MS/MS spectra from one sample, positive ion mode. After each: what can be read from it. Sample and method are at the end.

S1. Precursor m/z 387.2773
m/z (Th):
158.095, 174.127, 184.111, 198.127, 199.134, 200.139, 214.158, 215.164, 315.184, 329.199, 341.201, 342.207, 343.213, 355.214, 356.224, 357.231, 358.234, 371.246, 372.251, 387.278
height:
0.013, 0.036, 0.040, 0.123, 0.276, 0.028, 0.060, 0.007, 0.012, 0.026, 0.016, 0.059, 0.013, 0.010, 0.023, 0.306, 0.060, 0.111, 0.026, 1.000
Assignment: Precursor ion composition C27H35N2+; no structure assigned. It comes off at 10.8 min.
Annotated peaks: m/z 387.278 C27H35N2+ precursor; m/z 371.246 C26H31N2+ (loss of CH4); m/z 357.231 C25H29N2+ (loss of C2H6); m/z 329.199 C23H25N2+ (loss of C4H10); m/z 214.158 C15H20N+; m/z 199.134 C14H17N+•; m/z 198.127 C14H16N+; m/z 184.111 C13H14N+; m/z 174.127 C12H16N+; m/z 158.095 C11H12N+

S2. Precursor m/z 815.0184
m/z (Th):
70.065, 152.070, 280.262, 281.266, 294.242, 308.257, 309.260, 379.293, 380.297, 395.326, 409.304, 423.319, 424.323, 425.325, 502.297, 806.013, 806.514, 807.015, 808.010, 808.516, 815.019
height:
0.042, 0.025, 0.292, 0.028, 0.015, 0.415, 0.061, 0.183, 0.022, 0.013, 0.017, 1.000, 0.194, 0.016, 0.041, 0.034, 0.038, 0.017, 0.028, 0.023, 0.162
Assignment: Unknown. It comes off at 10.7 min.

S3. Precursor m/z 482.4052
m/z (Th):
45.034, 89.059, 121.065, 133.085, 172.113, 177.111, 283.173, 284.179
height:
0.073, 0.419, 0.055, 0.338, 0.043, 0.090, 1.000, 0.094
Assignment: C25H56NO7+; most likely C25H52O7 as [M+NH4]+. No structure assigned. It comes off at 10.8 min.
Annotated peaks: m/z 283.173 C12H27O7+; m/z 121.065 C8H9O+; m/z 45.034 C2H5O+
Structure candidates for C25H52O7 [M+NH4]+, most likely first: CCCCCCCCCCCCCOCCOCCOCCOCCOCCOCCO 0.28; CCCCCCCCCCCC(C)OCCOCCOCCOCCOCCOCCO (in silico) 0.06; not listed 0.66

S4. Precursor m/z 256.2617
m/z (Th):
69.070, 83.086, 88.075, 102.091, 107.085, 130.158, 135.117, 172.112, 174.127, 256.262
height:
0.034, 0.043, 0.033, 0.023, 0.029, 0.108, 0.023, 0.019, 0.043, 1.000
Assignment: C16H34NO+; most likely C16H33NO as [M+H]+. No structure assigned. It comes off at 10.8 min.
Annotated peaks: m/z 256.262 C16H34NO+ precursor; m/z 135.117 C10H15+; m/z 130.158 C8H20N+; m/z 107.085 C8H11+; m/z 102.091 C5H12NO+; m/z 88.075 C4H10NO+; m/z 83.086 C6H11+; m/z 69.070 C5H9+
Structure candidates for C16H33NO [M+H]+, most likely first: N-octyloctanamide, CCCCCCCCNC(=O)CCCCCCC 0.30; Palmitamide, CCCCCCCCCCCCCCCC(N)=O 0.07; N-(6-methylheptyl)octanamide, CCCCCCCC(=O)NCCCCCC(C)C 0.04; not listed 0.59

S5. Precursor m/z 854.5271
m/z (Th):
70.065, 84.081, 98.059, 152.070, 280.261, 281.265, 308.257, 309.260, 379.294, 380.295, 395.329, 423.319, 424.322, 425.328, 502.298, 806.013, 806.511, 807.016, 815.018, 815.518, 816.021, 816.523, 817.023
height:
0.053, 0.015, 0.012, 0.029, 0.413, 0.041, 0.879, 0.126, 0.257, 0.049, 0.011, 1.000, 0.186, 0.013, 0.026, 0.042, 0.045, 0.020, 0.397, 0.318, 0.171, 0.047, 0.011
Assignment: Unknown. It comes off at 10.8 min.

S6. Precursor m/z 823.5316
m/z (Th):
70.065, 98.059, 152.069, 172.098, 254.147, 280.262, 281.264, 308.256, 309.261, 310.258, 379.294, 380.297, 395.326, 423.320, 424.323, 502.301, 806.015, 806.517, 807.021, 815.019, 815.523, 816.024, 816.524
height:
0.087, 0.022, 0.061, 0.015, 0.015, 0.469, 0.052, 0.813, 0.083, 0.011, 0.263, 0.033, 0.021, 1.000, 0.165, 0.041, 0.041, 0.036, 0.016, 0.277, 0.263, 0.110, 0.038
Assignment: Unassigned. It comes off at 10.7 min.

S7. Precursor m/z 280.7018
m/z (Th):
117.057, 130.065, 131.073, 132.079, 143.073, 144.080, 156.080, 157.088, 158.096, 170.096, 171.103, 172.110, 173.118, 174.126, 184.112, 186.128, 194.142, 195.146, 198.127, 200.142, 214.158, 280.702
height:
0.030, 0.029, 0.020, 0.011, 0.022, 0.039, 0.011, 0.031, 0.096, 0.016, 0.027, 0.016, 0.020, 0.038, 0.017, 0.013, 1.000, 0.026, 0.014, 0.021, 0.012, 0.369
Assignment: Unassigned. It comes off at 10.8 min.

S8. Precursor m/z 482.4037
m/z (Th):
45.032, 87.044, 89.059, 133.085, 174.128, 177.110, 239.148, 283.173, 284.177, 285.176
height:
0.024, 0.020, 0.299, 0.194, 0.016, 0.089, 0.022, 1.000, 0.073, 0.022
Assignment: C25H56NO7+; most likely C25H52O7 as [M+NH4]+. No structure assigned. Class: Organooxygen compounds. It comes off at 10.7 min.
Annotated peaks: m/z 283.173 C12H27O7+
Structure candidates for C25H52O7 [M+NH4]+, most likely first: CCCCCCCCCCCCCOCCOCCOCCOCCOCCOCCO 0.28; CCCCCCCCCCCC(C)OCCOCCOCCOCCOCCOCCO (in silico) 0.06; not listed 0.66

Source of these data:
Organism: Streptomyces sp. BRA-346
Mass spectrometer: ESI-qQTOF Impact II
Study design: Streptomyces sp. BRA-346 was grown in A1 medium with chemical elicitors (ampicillin, sodium butyrate, procaine) or without, to test effects on secondary metabolism, especially epoxyketone peptides. Ethyl acetate extracts were profiled by UPLC-MS/MS with blank medium and DMSO controls.
Extract: ethyl acetate crude extract
Method: positive mode UPLC-MS/MS
Treatment: no elicitor
Data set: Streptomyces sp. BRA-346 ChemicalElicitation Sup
Keywords: Marine Bacteria, Chemical Elicitation, Epoxyketone peptides, Proteasome inhibitors, Metabolomics, NP3_MS_Workflow
